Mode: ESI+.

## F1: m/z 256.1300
83.061/7 C4H7N2+ (loss of C7H11NO4)
84.081/2
86.060/5 C4H8NO+ (loss of C7H10N2O3)
97.076/8 C5H9N2+ (loss of C6H9NO4)
99.092/3
109.076/2
114.055/34 C5H8NO2+ (loss of C6H10N2O2)
126.055/2
127.050/6 C5H7N2O2+ (loss of C6H11NO2)
127.087/6 C6H11N2O+ (loss of C5H7NO3)
155.082/100 C7H11N2O2+ (loss of C4H7NO2)
156.086/3
196.072/4
256.129/22 C11H18N3O4+ precursor
Annotation: The ion is C11H18N3O4+. Class: Carboxylic acids and derivatives. It comes off at 23 s.

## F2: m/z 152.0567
96.081/1
106.065/1
107.049/1
107.960/1
109.051/1 C4H5N4+ (loss of HNCO)
110.035/12 C4H4N3O+ (loss of CH2N2)
110.060/1
124.076/1
128.046/5
134.060/5
135.030/3 C5H3N4O+ (loss of NH3)
135.044/1
136.014/2
152.057/100 C5H6N5O+ precursor
Annotation: The ion is C5H6N5O+. Class: Imidazopyrimidines. It comes off at 23 s.

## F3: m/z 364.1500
84.081/17 C5H10N+
86.035/18
86.096/12 C5H12N+
110.071/21 C5H8N3+
121.101/16 C9H13+
129.103/11 C6H13N2O+
136.062/11
167.107/100 C10H15O2+ (loss of C7H7N3O4)
181.049/15
209.082/13
304.091/11
318.144/21 C16H20N3O4+ (loss of CH2O2)
318.219/16
364.151/65 C17H22N3O6+ precursor
Annotation: Ion C17H22N3O6+; neutral C17H21N3O6, RDBE 9; structure open. It comes off at 37 s.

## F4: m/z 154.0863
56.965/13
70.066/4 C4H8N+ (loss of C4H4O2)
72.938/29
84.081/18 C5H10N+ (loss of C3H2O2)
108.045/4 C6H6NO+ (loss of C2H6O)
108.081/12 C7H10N+ (loss of CH2O2)
112.076/4
113.964/55
126.055/4
126.091/6 C7H12NO+ (loss of CO)
131.974/22
136.076/100 C8H10NO+ (loss of H2O)
137.079/4
154.086/95 C8H12NO2+ precursor
Annotation: The ion is C8H12NO2+. It comes off at 38 s.

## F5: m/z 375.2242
60.045/10 C2H6NO+
70.066/9 C4H8N+
72.081/53 C4H10N+
84.081/29 C5H10N+
86.097/100 C5H12N+
110.071/25 C5H8N3+
129.102/10 C6H13N2O+
163.071/9 C5H11N2O4+
166.061/10 C7H8N3O2+
185.165/57 C10H21N2O+ (loss of C6H10N2O5)
201.124/6 C9H17N2O3+ (loss of C7H14N2O3)
209.105/6
213.160/19 C11H21N2O2+ (loss of C5H10N2O4)
348.670/6
Annotation: Likely formula C16H30N4O6 ([M+H]+, ion C16H31N4O6+). Class: Polypeptides. It comes off at 34 s.

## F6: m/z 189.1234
72.081/13 C4H10N+ (loss of C4H7NO3)
75.056/13 C2H7N2O+ (loss of C6H10O2)
84.081/21 C5H10N+ (loss of C3H7NO3)
86.060/14 C4H8NO+ (loss of C4H9NO2)
86.097/100 C5H12N+ (loss of C3H5NO3)
95.060/13
114.037/7
126.092/15 C7H12NO+ (loss of CH5NO2)
130.086/11 C6H12NO2+ (loss of C2H5NO)
132.102/28 C6H14NO2+ (loss of C2H3NO)
143.118/45 C7H15N2O+ (loss of CH2O2)
144.138/10
162.092/6
189.124/5 C8H17N2O3+ precursor
Annotation: Tentative: Gly-Ile (C8H16N2O3, [M+H]+), CCC(C)C(NC(=O)CN)C(=O)O, or a close isomer. It comes off at 33 s.

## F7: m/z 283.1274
56.050/9 C3H6N+
70.066/32 C4H8N+
72.081/13 C4H10N+
74.060/100 C3H8NO+
84.081/20 C5H10N+ (loss of C8H9NO5)
87.044/8
112.087/8
136.062/23
136.076/38 C8H10NO+ (loss of C5H9NO4)
165.055/30 C9H9O3+ (loss of C4H10N2O2)
182.081/60 C9H12NO3+ (loss of C4H7NO2)
237.122/14
265.121/9
283.130/68 C13H19N2O5+ precursor
Annotation: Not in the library, but it fragments like H-Thr-Phe-OH (CC(O)C(N)C(=O)NC(Cc1ccccc1)C(=O)O) offset by +15.9949 = +O. That gives C13H18N2O5 ([M+H]+). Treat the relationship as a lead only. It comes off at 26 s.

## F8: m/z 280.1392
84.081/19 C5H10N+ (loss of C6H12O7)
97.029/6 C5H5O2+ (loss of C6H17NO5)
100.076/9 C5H10NO+ (loss of C6H12O6)
101.060/9 C5H9O2+ (loss of C6H13NO5)
112.076/12 C6H10NO+ (loss of C5H12O6)
118.086/5 C5H12NO2+ (loss of C6H10O5)
130.086/20 C6H12NO2+ (loss of C5H10O5)
142.086/10 C7H12NO2+ (loss of C4H10O5)
196.097/24 C10H14NO3+ (loss of CH8O4)
216.124/6 C10H18NO4+ (loss of CH2O2 + H2O)
244.118/22 C11H18NO5+ (loss of 2 H2O)
262.093/5
262.129/100 C11H20NO6+ (loss of H2O)
280.138/19 C11H22NO7+ precursor
Annotation: Likely formula C11H21NO7 ([M+H]+, ion C11H22NO7+). It comes off at 22 s.
Ranked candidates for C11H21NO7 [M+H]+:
CC(C)C(NCC(=O)C(O)C(O)C(O)CO)C(=O)O (10%)
N-(1-Deoxy-1-fructosyl)valine, CC(C)C(NCC1(O)OC(CO)C(O)C1O)C(=O)O (8%)
N-(1-deoxy-fructopyranos-1-yl)-valine betaine, CC(C)C(NCC1(O)OCC(O)C(O)C1O)C(=O)O (8%)
none of these (74%)

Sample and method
Sample origin: Mus musculus
MS platform: Q Exactive
Study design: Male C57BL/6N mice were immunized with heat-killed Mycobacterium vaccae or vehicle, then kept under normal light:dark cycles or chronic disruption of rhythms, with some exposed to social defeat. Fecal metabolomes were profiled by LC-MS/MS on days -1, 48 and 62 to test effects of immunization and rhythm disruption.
This injection: treatment: heat-killed Mycobacterium vaccae immunization (vs vehicle); time: day -1; social defeat: SHC; strain: C57BL/6N; setting: chronic disruption of rhythms; latitude and longitude as deposited: 40.10 N, 107.25 W; method: C18 reverse phase, positive mode, Q Exactive; material: feces
Project: ONR Primary - Stool
